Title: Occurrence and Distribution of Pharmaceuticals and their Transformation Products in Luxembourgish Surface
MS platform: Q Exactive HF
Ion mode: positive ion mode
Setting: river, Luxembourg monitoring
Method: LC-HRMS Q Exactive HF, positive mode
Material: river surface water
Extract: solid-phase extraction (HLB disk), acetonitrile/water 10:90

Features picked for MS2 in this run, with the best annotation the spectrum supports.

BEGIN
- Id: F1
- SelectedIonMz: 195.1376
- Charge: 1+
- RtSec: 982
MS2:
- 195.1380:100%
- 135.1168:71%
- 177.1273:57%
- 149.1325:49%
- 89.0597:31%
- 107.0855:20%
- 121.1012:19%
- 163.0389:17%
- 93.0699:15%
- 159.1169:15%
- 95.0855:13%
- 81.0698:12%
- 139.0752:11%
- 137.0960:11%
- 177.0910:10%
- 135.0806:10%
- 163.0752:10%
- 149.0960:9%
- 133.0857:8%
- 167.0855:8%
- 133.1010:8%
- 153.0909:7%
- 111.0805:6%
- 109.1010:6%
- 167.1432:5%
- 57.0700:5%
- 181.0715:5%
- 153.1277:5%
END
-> C12H19O2+; most likely C12H18O2 as [M+H]+. No structure assigned. (p = 0.90).
Peak assignments: m/z 195.1380 precursor; m/z 177.1273 C12H17O+; m/z 167.1432 C11H19O+; m/z 159.1169 C12H15+; m/z 153.1277 C10H17O+; m/z 153.0909 C9H13O2+; m/z 149.1325 C11H17+; m/z 149.0960 C10H13O+; m/z 139.0752 C8H11O2+; m/z 137.0960 C9H13O+; m/z 135.1168 C10H15+; m/z 135.0806 C9H11O+; m/z 133.1010 C10H13+; m/z 121.1012 C9H13+; m/z 111.0805 C7H11O+; m/z 109.1010 C8H13+; m/z 107.0855 C8H11+; m/z 95.0855 C7H11+; m/z 93.0699 C7H9+; m/z 81.0698 C6H9+; m/z 57.0700 C4H9+

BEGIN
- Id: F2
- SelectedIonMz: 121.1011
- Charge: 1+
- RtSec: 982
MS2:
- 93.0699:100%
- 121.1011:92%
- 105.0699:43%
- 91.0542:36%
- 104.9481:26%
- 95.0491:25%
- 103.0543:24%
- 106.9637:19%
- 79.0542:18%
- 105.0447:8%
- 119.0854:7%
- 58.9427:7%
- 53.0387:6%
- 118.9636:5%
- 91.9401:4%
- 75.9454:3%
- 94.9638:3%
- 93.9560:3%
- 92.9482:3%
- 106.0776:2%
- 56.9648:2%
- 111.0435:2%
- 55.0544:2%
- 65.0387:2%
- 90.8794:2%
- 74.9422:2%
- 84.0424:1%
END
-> The ion is C9H13+. (p = 1.00).
Peak assignments: m/z 121.1011 precursor; m/z 105.0699 C8H9+; m/z 93.0699 C7H9+; m/z 91.0542 C7H7+; m/z 79.0542 C6H7+; m/z 53.0387 C4H5+

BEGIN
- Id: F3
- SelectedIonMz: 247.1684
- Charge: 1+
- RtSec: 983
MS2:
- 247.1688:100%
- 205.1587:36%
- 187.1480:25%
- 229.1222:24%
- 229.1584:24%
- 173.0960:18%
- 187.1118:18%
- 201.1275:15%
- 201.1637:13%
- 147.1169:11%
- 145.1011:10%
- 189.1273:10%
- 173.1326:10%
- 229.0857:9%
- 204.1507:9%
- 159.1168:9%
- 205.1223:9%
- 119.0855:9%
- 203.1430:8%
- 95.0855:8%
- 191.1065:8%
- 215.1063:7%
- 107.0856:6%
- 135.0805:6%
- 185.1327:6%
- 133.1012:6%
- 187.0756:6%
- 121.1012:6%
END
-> The ion is C16H23O2+. (p = 0.99).
Peak assignments: m/z 247.1688 precursor; m/z 229.1584 C16H21O+; m/z 205.1587 C14H21O+; m/z 205.1223 C13H17O2+; m/z 204.1507 C14H20O+•; m/z 203.1430 C14H19O+; m/z 201.1637 C15H21+; m/z 201.1275 C14H17O+; m/z 191.1065 C12H15O2+; m/z 189.1273 C13H17O+; m/z 187.1480 C14H19+; m/z 187.1118 C13H15O+; m/z 185.1327 C14H17+; m/z 173.1326 C13H17+; m/z 173.0960 C12H13O+; m/z 159.1168 C12H15+; m/z 147.1169 C11H15+; m/z 145.1011 C11H13+; m/z 135.0805 C9H11O+; m/z 133.1012 C10H13+; m/z 121.1012 C9H13+; m/z 119.0855 C9H11+; m/z 107.0856 C8H11+; m/z 95.0855 C7H11+

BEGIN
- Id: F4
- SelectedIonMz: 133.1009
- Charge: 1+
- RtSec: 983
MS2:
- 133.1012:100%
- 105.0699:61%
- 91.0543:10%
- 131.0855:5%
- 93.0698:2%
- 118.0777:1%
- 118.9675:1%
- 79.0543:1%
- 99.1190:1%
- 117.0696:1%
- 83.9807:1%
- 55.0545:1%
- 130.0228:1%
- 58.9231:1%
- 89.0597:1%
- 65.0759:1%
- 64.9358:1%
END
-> The ion is C10H13+. (p = 1.00).
Peak assignments: m/z 133.1012 precursor; m/z 105.0699 C8H9+; m/z 91.0543 C7H7+

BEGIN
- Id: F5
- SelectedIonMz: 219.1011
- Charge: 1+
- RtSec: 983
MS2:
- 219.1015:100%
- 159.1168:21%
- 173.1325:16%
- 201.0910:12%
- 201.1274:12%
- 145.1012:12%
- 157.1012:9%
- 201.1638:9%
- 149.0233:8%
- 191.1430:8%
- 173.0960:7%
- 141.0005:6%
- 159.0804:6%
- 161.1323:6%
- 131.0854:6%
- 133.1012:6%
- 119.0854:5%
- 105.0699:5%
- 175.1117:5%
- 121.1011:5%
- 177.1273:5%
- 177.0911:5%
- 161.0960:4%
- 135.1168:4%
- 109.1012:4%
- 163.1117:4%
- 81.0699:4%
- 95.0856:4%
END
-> The ion is C13H15O3+. (p = 1.00).
Peak assignments: m/z 219.1015 precursor; m/z 201.0910 C13H13O2+; m/z 177.0911 C11H13O2+; m/z 175.1117 C12H15O+; m/z 173.0960 C12H13O+; m/z 163.1117 C11H15O+; m/z 161.0960 C11H13O+; m/z 159.0804 C11H11O+; m/z 157.1012 C12H13+; m/z 149.0233 C8H5O3+; m/z 145.1012 C11H13+; m/z 135.1168 C10H15+; m/z 133.1012 C10H13+; m/z 131.0854 C10H11+; m/z 121.1011 C9H13+; m/z 119.0854 C9H11+; m/z 105.0699 C8H9+; m/z 95.0856 C7H11+; m/z 81.0699 C6H9+

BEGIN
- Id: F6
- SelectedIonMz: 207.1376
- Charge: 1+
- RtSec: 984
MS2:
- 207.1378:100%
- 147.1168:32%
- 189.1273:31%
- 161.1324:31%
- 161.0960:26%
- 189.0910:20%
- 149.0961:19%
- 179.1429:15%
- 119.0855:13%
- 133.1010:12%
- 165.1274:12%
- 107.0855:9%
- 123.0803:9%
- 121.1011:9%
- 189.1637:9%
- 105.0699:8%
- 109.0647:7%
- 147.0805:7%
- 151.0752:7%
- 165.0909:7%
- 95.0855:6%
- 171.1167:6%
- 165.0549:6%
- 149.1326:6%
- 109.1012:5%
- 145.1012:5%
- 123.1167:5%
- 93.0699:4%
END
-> The ion is C13H19O2+. (p = 1.00).
Peak assignments: m/z 207.1378 precursor; m/z 189.1273 C13H17O+; m/z 179.1429 C12H19O+; m/z 171.1167 C13H15+; m/z 165.1274 C11H17O+; m/z 165.0909 C10H13O2+; m/z 161.1324 C12H17+; m/z 161.0960 C11H13O+; m/z 151.0752 C9H11O2+; m/z 149.1326 C11H17+; m/z 149.0961 C10H13O+; m/z 147.1168 C11H15+; m/z 147.0805 C10H11O+; m/z 145.1012 C11H13+; m/z 133.1010 C10H13+; m/z 123.1167 C9H15+; m/z 123.0803 C8H11O+; m/z 121.1011 C9H13+; m/z 119.0855 C9H11+; m/z 109.1012 C8H13+; m/z 109.0647 C7H9O+; m/z 107.0855 C8H11+; m/z 105.0699 C8H9+; m/z 95.0855 C7H11+; m/z 93.0699 C7H9+

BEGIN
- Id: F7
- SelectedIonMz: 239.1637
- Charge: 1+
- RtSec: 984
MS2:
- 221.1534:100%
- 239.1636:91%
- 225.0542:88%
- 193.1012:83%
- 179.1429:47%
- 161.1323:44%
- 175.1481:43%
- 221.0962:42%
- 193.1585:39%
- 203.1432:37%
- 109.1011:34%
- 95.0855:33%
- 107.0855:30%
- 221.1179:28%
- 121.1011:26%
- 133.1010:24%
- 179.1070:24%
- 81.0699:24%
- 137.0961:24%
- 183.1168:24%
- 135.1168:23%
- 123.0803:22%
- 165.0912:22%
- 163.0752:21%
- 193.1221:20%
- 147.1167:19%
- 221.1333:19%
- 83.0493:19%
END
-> The ion is C14H23O3+. (p = 0.96).
Peak assignments: m/z 239.1636 precursor; m/z 221.1534 C14H21O2+; m/z 203.1432 C14H19O+; m/z 193.1585 C13H21O+; m/z 193.1221 C12H17O2+; m/z 179.1429 C12H19O+; m/z 179.1070 C11H15O2+; m/z 175.1481 C13H19+; m/z 165.0912 C10H13O2+; m/z 161.1323 C12H17+; m/z 147.1167 C11H15+; m/z 137.0961 C9H13O+; m/z 135.1168 C10H15+; m/z 133.1010 C10H13+; m/z 123.0803 C8H11O+; m/z 121.1011 C9H13+; m/z 109.1011 C8H13+; m/z 107.0855 C8H11+; m/z 95.0855 C7H11+; m/z 83.0493 C5H7O+; m/z 81.0699 C6H9+

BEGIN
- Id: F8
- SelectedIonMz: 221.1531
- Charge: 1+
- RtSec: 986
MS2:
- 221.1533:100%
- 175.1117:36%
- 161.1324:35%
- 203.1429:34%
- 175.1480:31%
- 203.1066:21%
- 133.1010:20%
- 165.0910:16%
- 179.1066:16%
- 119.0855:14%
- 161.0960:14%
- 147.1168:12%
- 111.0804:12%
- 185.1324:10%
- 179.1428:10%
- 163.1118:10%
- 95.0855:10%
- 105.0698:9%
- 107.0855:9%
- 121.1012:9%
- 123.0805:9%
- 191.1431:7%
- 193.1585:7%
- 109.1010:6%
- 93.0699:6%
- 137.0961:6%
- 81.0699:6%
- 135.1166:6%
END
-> The ion is C14H21O2+. (p = 1.00).
Peak assignments: m/z 221.1533 precursor; m/z 203.1429 C14H19O+; m/z 193.1585 C13H21O+; m/z 191.1431 C13H19O+; m/z 185.1324 C14H17+; m/z 179.1428 C12H19O+; m/z 179.1066 C11H15O2+; m/z 175.1480 C13H19+; m/z 175.1117 C12H15O+; m/z 165.0910 C10H13O2+; m/z 163.1118 C11H15O+; m/z 161.1324 C12H17+; m/z 161.0960 C11H13O+; m/z 147.1168 C11H15+; m/z 137.0961 C9H13O+; m/z 135.1166 C10H15+; m/z 133.1010 C10H13+; m/z 123.0805 C8H11O+; m/z 121.1012 C9H13+; m/z 119.0855 C9H11+; m/z 111.0804 C7H11O+; m/z 109.1010 C8H13+; m/z 107.0855 C8H11+; m/z 105.0698 C8H9+; m/z 95.0855 C7H11+; m/z 93.0699 C7H9+; m/z 81.0699 C6H9+

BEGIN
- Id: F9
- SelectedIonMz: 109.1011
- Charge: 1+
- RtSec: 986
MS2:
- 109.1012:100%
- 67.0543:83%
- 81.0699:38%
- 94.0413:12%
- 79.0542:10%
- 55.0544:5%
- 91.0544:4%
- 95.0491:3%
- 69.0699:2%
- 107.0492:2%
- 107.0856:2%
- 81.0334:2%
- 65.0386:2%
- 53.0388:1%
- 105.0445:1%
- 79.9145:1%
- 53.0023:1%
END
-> The ion is C8H13+. (p = 1.00).
Peak assignments: m/z 109.1012 precursor; m/z 81.0699 C6H9+; m/z 79.0542 C6H7+; m/z 67.0543 C5H7+; m/z 55.0544 C4H7+

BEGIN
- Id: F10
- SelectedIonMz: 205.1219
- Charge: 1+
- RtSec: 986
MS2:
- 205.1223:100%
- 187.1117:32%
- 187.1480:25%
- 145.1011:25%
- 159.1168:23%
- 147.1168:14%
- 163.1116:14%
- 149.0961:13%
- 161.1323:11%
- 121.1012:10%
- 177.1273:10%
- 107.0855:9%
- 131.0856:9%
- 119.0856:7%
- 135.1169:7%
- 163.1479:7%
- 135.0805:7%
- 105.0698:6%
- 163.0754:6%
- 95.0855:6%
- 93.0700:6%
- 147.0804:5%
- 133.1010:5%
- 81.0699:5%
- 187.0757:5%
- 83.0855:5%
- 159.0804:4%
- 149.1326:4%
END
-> The ion is C13H17O2+. (p = 0.99).
Peak assignments: m/z 205.1223 precursor; m/z 187.1117 C13H15O+; m/z 177.1273 C12H17O+; m/z 163.1116 C11H15O+; m/z 163.0754 C10H11O2+; m/z 161.1323 C12H17+; m/z 159.1168 C12H15+; m/z 159.0804 C11H11O+; m/z 149.1326 C11H17+; m/z 149.0961 C10H13O+; m/z 147.1168 C11H15+; m/z 147.0804 C10H11O+; m/z 145.1011 C11H13+; m/z 135.1169 C10H15+; m/z 135.0805 C9H11O+; m/z 133.1010 C10H13+; m/z 131.0856 C10H11+; m/z 121.1012 C9H13+; m/z 119.0856 C9H11+; m/z 107.0855 C8H11+; m/z 105.0698 C8H9+; m/z 95.0855 C7H11+; m/z 93.0700 C7H9+; m/z 83.0855 C6H11+; m/z 81.0699 C6H9+

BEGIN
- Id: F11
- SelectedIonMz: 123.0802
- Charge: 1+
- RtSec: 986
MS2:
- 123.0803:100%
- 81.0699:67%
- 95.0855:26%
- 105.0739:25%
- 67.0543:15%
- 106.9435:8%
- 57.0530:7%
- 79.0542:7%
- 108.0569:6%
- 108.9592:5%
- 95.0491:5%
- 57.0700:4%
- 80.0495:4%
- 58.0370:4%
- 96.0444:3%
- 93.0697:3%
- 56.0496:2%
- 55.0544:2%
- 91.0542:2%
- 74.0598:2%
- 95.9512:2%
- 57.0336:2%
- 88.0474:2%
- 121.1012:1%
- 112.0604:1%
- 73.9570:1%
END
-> C8H11O+; most likely C8H10O as [M+H]+. No structure assigned. (p = 0.95).
Peak assignments: m/z 123.0803 precursor; m/z 95.0855 C7H11+; m/z 95.0491 C6H7O+; m/z 81.0699 C6H9+; m/z 79.0542 C6H7+; m/z 67.0543 C5H7+; m/z 57.0700 C4H9+
Ranked candidates for C8H10O [M+H]+: 3,4-Xylenol, Cc1ccc(O)cc1C 0.06; 2-Methylbenzyl alcohol, Cc1ccccc1CO 0.04; 2,4-dimethylphenol, Cc1ccc(O)c(C)c1 0.04; 4-Ethylphenol, CCc1ccc(O)cc1 0.04; 2,6-Xylenol, Cc1cccc(C)c1O 0.04; something else 0.78

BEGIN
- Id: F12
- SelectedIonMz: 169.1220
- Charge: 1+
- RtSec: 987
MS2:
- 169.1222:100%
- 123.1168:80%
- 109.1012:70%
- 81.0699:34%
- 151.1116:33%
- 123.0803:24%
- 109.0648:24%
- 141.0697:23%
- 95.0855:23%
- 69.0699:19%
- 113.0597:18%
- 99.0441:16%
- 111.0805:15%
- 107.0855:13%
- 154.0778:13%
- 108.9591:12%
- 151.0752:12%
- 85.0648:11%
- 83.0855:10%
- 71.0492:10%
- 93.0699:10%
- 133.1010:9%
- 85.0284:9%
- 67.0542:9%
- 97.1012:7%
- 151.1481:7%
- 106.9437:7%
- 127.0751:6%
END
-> The ion is C10H17O2+. (p = 1.00).
Peak assignments: m/z 169.1222 precursor; m/z 151.1116 C10H15O+; m/z 133.1010 C10H13+; m/z 127.0751 C7H11O2+; m/z 123.1168 C9H15+; m/z 123.0803 C8H11O+; m/z 113.0597 C6H9O2+; m/z 111.0805 C7H11O+; m/z 109.1012 C8H13+; m/z 109.0648 C7H9O+; m/z 107.0855 C8H11+; m/z 99.0441 C5H7O2+; m/z 97.1012 C7H13+; m/z 95.0855 C7H11+; m/z 93.0699 C7H9+; m/z 85.0648 C5H9O+; m/z 85.0284 C4H5O2+; m/z 83.0855 C6H11+; m/z 81.0699 C6H9+; m/z 71.0492 C4H7O+; m/z 69.0699 C5H9+; m/z 67.0542 C5H7+

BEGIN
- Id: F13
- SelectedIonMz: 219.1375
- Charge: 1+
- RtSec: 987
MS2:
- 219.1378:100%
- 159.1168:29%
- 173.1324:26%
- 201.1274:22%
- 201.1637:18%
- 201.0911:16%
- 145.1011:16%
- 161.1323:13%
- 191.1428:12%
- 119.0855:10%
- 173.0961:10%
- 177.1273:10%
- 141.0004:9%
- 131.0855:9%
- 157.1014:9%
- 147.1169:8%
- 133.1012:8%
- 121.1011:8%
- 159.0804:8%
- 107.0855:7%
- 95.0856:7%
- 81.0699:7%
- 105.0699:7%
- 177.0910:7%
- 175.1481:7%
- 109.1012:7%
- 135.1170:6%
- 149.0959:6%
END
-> The ion is C14H19O2+. (p = 0.99).
Peak assignments: m/z 219.1378 precursor; m/z 201.1274 C14H17O+; m/z 191.1428 C13H19O+; m/z 177.1273 C12H17O+; m/z 177.0910 C11H13O2+; m/z 175.1481 C13H19+; m/z 173.1324 C13H17+; m/z 173.0961 C12H13O+; m/z 161.1323 C12H17+; m/z 159.1168 C12H15+; m/z 159.0804 C11H11O+; m/z 157.1014 C12H13+; m/z 149.0959 C10H13O+; m/z 147.1169 C11H15+; m/z 145.1011 C11H13+; m/z 135.1170 C10H15+; m/z 133.1012 C10H13+; m/z 131.0855 C10H11+; m/z 121.1011 C9H13+; m/z 119.0855 C9H11+; m/z 109.1012 C8H13+; m/z 107.0855 C8H11+; m/z 105.0699 C8H9+; m/z 95.0856 C7H11+; m/z 81.0699 C6H9+

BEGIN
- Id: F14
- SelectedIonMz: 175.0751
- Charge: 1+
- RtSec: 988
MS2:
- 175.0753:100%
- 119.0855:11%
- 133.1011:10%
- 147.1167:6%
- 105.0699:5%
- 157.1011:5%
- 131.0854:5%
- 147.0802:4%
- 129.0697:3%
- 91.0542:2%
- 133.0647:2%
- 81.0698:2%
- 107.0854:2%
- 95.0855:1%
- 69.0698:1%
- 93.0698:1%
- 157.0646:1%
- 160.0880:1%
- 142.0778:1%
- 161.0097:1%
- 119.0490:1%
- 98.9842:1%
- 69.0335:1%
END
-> The ion is C11H11O2+. (p = 0.99).
Peak assignments: m/z 175.0753 precursor; m/z 157.0646 C11H9O+; m/z 147.0802 C10H11O+; m/z 133.0647 C9H9O+; m/z 131.0854 C10H11+; m/z 129.0697 C10H9+; m/z 119.0855 C9H11+; m/z 119.0490 C8H7O+; m/z 105.0699 C8H9+; m/z 93.0698 C7H9+; m/z 91.0542 C7H7+; m/z 69.0335 C4H5O+

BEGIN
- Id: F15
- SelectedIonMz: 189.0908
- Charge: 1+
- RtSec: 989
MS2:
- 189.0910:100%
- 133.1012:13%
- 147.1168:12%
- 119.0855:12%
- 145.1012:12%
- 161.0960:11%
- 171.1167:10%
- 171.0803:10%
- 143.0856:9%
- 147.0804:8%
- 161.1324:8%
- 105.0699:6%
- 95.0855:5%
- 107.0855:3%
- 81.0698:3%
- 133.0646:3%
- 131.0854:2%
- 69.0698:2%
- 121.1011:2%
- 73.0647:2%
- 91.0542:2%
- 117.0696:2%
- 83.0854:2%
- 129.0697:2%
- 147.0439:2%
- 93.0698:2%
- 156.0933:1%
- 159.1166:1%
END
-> The ion is C12H13O2+. (p = 0.99).
Peak assignments: m/z 189.0910 precursor; m/z 171.0803 C12H11O+; m/z 161.0960 C11H13O+; m/z 147.0804 C10H11O+; m/z 147.0439 C9H7O2+; m/z 145.1012 C11H13+; m/z 143.0856 C11H11+; m/z 133.1012 C10H13+; m/z 133.0646 C9H9O+; m/z 131.0854 C10H11+; m/z 129.0697 C10H9+; m/z 119.0855 C9H11+; m/z 117.0696 C9H9+; m/z 107.0855 C8H11+; m/z 105.0699 C8H9+; m/z 93.0698 C7H9+; m/z 91.0542 C7H7+; m/z 81.0698 C6H9+; m/z 73.0647 C4H9O+; m/z 69.0698 C5H9+

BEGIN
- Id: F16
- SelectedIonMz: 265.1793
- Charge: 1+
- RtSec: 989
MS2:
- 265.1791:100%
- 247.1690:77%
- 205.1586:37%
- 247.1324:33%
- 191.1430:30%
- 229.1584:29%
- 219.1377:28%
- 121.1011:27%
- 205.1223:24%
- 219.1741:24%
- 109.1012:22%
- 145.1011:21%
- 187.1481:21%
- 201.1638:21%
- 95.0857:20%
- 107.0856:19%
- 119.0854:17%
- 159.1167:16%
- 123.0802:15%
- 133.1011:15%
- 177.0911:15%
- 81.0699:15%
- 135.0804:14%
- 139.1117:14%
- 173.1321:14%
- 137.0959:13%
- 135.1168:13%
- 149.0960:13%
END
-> The ion is C16H25O3+. (p = 0.99).
Peak assignments: m/z 265.1791 precursor; m/z 247.1690 C16H23O2+; m/z 229.1584 C16H21O+; m/z 219.1741 C15H23O+; m/z 219.1377 C14H19O2+; m/z 205.1586 C14H21O+; m/z 205.1223 C13H17O2+; m/z 201.1638 C15H21+; m/z 191.1430 C13H19O+; m/z 187.1481 C14H19+; m/z 177.0911 C11H13O2+; m/z 173.1321 C13H17+; m/z 159.1167 C12H15+; m/z 149.0960 C10H13O+; m/z 145.1011 C11H13+; m/z 139.1117 C9H15O+; m/z 137.0959 C9H13O+; m/z 135.1168 C10H15+; m/z 135.0804 C9H11O+; m/z 133.1011 C10H13+; m/z 123.0802 C8H11O+; m/z 121.1011 C9H13+; m/z 119.0854 C9H11+; m/z 109.1012 C8H13+; m/z 107.0856 C8H11+; m/z 95.0857 C7H11+; m/z 81.0699 C6H9+

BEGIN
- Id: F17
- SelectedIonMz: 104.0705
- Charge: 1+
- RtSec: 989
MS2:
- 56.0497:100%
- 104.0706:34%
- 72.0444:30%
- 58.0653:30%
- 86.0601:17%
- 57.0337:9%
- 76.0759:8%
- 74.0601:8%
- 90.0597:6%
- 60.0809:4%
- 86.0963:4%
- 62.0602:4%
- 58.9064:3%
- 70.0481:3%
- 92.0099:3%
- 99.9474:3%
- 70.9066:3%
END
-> The ion is C4H10NO2+. (p = 1.00).
Peak assignments: m/z 104.0706 precursor; m/z 86.0601 C4H8NO+; m/z 76.0759 C3H10NO+; m/z 74.0601 C3H8NO+; m/z 72.0444 C3H6NO+; m/z 60.0809 C3H10N+; m/z 58.0653 C3H8N+; m/z 57.0337 C3H5O+; m/z 56.0497 C3H6N+

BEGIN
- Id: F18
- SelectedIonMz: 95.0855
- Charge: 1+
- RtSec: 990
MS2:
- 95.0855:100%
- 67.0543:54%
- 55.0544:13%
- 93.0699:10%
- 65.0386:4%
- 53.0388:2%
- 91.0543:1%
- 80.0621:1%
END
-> The ion is C7H11+. (p = 1.00).
Peak assignments: m/z 95.0855 precursor; m/z 67.0543 C5H7+; m/z 65.0386 C5H5+; m/z 55.0544 C4H7+; m/z 53.0388 C4H5+

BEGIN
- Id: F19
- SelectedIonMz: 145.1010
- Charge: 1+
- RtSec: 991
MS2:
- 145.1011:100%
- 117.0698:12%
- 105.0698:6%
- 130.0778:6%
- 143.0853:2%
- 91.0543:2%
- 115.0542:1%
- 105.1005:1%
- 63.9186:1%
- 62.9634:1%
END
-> The ion is C11H13+. (p = 1.00).
Peak assignments: m/z 145.1011 precursor; m/z 130.0778 C10H10+•; m/z 117.0698 C9H9+; m/z 115.0542 C9H7+; m/z 105.0698 C8H9+; m/z 91.0543 C7H7+

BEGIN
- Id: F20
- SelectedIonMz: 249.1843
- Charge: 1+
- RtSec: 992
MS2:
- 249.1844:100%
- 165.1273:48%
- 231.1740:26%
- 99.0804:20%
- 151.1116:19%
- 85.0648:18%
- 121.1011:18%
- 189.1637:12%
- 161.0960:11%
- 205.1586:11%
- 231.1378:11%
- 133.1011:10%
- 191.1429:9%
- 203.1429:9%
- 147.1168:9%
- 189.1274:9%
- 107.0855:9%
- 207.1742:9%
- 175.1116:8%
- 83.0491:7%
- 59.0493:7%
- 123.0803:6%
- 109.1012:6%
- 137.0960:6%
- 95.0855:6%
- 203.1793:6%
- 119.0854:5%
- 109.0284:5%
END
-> The ion is C16H25O2+. (p = 1.00).
Peak assignments: m/z 249.1844 precursor; m/z 231.1740 C16H23O+; m/z 207.1742 C14H23O+; m/z 205.1586 C14H21O+; m/z 203.1793 C15H23+; m/z 203.1429 C14H19O+; m/z 191.1429 C13H19O+; m/z 189.1637 C14H21+; m/z 189.1274 C13H17O+; m/z 175.1116 C12H15O+; m/z 165.1273 C11H17O+; m/z 161.0960 C11H13O+; m/z 151.1116 C10H15O+; m/z 147.1168 C11H15+; m/z 137.0960 C9H13O+; m/z 133.1011 C10H13+; m/z 123.0803 C8H11O+; m/z 121.1011 C9H13+; m/z 119.0854 C9H11+; m/z 109.1012 C8H13+; m/z 109.0284 C6H5O2+; m/z 107.0855 C8H11+; m/z 99.0804 C6H11O+; m/z 95.0855 C7H11+; m/z 85.0648 C5H9O+; m/z 83.0491 C5H7O+; m/z 59.0493 C3H7O+
